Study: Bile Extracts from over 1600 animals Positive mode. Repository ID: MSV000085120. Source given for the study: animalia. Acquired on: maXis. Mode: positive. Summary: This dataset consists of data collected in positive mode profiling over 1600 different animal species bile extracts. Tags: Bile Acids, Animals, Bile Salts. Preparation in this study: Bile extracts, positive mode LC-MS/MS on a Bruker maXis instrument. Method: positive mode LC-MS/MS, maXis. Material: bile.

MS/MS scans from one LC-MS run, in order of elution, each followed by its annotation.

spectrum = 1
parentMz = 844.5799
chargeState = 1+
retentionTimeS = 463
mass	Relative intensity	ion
148.007	51
184.041	11
184.076	100
526.296	36
527.292	10
528.303	12
544.310	21	C29H48NNaO5P+
545.313	11
562.304	10
562.329	11
563.323	10
719.560	11
753.478	10
789.456	14
Annotation: Ion formula C47H84NNaO8P+; adduct and structure open. Likely class: Glycerophospholipids. Another ion of the same compound would help confirm this. Confidence 0.91.

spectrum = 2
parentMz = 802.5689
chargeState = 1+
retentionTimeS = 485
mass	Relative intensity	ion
148.007	8
184.074	100
185.078	6
250.114	3
253.196	3
379.292	4
381.305	4
504.319	6	C29H47NO4P+
506.219	3
506.327	18	C25H49NO7P+
507.341	5
528.320	11	C31H47NO4P+
529.308	5	C31H46O5P+
546.319	3
Annotation: Precursor ion composition C47H81NO7P+; no structure assigned.

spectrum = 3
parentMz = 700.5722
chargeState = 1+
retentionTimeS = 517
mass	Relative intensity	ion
184.073	4
252.265	9
253.262	2
256.267	3
264.268	100	C18H34N+
265.271	18
266.277	3
282.280	14	C18H36NO+
283.287	3
502.508	2
520.502	8
521.513	3
682.552	3
Annotation: [M+H]+ of HexCer 18:1;O2/16:0, C40H77NO8 (rule-based lipid annotation).

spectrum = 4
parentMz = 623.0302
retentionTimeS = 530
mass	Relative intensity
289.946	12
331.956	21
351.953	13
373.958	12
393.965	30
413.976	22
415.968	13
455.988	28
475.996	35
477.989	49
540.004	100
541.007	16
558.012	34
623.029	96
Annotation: No confident match or formula.

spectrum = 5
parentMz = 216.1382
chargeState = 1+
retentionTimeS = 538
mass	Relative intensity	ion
128.043	4
146.063	4
156.080	11	C11H10N+
168.041	5
168.082	26	C12H10N+
169.090	6
170.101	6
181.873	3
182.075	5
182.092	12
183.107	6
198.128	100	C14H16N+
199.132	7
Annotation: C14H18NO+; most likely C14H17NO as [M+H]+. No structure assigned. Confidence 0.92.

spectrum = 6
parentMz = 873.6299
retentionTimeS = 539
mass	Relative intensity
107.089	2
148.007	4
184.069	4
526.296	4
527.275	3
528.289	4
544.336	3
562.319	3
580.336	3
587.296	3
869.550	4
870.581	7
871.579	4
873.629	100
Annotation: Unknown.

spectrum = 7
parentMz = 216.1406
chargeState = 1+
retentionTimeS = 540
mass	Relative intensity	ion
154.063	4
156.085	6
157.027	5
157.086	5
158.094	4
168.084	25
169.092	5
170.102	5
172.136	4
182.096	8	C13H12N+
183.098	7
198.085	9
198.128	100	C14H16N+
199.134	23
Annotation: C14H18NO+; most likely C14H17NO as [M+H]+. No structure assigned. Confidence 0.92.

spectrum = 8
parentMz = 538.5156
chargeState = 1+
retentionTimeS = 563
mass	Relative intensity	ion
252.269	10	C17H34N+
253.272	3
264.268	100	C18H34N+
265.272	22
282.274	17
283.279	2
Annotation: Lipid Cer 18:1;O2/16:0 (C34H67NO3, [M+H]+), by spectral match. Class: ceramide.
